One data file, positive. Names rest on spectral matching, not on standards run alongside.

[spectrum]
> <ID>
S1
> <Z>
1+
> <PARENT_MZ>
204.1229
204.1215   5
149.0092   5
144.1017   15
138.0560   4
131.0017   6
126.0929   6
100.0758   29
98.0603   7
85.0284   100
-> Ion formula C9H18NO4+; adduct and structure open. Estimated probability 1.00. Retention 17 s.
Peak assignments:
  85.0284: C4H5O2+ loss of C5H13NO2
  98.0603: C5H8NO+ loss of C4H10O3
  100.0758: C5H10NO+ loss of C4H8O3
  126.0929: C7H12NO+ loss of C2H6O3
  138.0560: C7H8NO2+ loss of C2H10O2
  144.1017: C7H14NO2+ loss of C2H4O2
  204.1215: C9H18NO4+ precursor

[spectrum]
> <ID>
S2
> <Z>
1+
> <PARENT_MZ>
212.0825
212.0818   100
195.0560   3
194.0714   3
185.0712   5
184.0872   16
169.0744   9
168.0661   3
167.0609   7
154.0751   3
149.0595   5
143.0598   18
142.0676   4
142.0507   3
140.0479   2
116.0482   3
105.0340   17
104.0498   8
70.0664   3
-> Level 3: C12H9N3O | [M+H]+ | Milrinone or isomer | Cc1[nH]c(=O)c(C#N)cc1-c1ccncc1. Class: Organoheterocyclic compounds / Pyridines and derivatives. Retention 24 s.
Peak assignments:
  104.0498: C7H6N+ loss of C5H4N2O
  116.0482: C8H6N+ loss of C4H4N2O
  143.0598: C9H7N2+ loss of C3H3NO
  167.0609: C11H7N2+ loss of CH3NO
  184.0872: C11H10N3+ loss of CO
  185.0712: C11H9N2O+ loss of HCN
  194.0714: C12H8N3+ loss of H2O
  195.0560: C12H7N2O+ loss of NH3
  212.0818: C12H10N3O+ precursor

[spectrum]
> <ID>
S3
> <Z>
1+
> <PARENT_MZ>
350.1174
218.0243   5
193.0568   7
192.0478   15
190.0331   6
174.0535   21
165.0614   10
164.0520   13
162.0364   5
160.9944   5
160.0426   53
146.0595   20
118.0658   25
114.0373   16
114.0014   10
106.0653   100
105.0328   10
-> C16H19N3O4S, seen as [M+H]+. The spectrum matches Ampicillin, CC1(C)SC2C(NC(=O)C(N)c3ccccc3)C(=O)N2C1C(=O)O (MSI level 2). No standard was run, so an isomer is possible. Compound class: Lactams. Retention 100 s.
Peak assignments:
  106.0653: C7H8N+ from *C(N)c1ccccc1
  114.0014: C4H4NOS+
  114.0373: C5H8NS+
  118.0658: C8H8N+
  146.0595: C9H8NO+
  160.0426: C6H10NO2S+ loss of C10H10N2O2
  174.0535: C5H8N3O4+ loss of C11H12S
  190.0331: C10H8NOS+ loss of C6H12N2O3
  192.0478: C10H10NOS+ loss of C6H10N2O3
  218.0243: C6H8N3O4S+ loss of C10H12

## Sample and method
Sample origin: Homo sapiens
MS platform: maXis
Study design: Preterm infants born to mothers with or without a history of asthma were followed in the NICU. Stool (FS) and breast milk feed (BMS) samples were profiled by untargeted LC-MS/MS to compare metabolomes between maternal asthma and control groups over the first weeks of life.
Method: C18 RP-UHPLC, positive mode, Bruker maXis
Material: infant stool
Clinical group: preterm infant
Title: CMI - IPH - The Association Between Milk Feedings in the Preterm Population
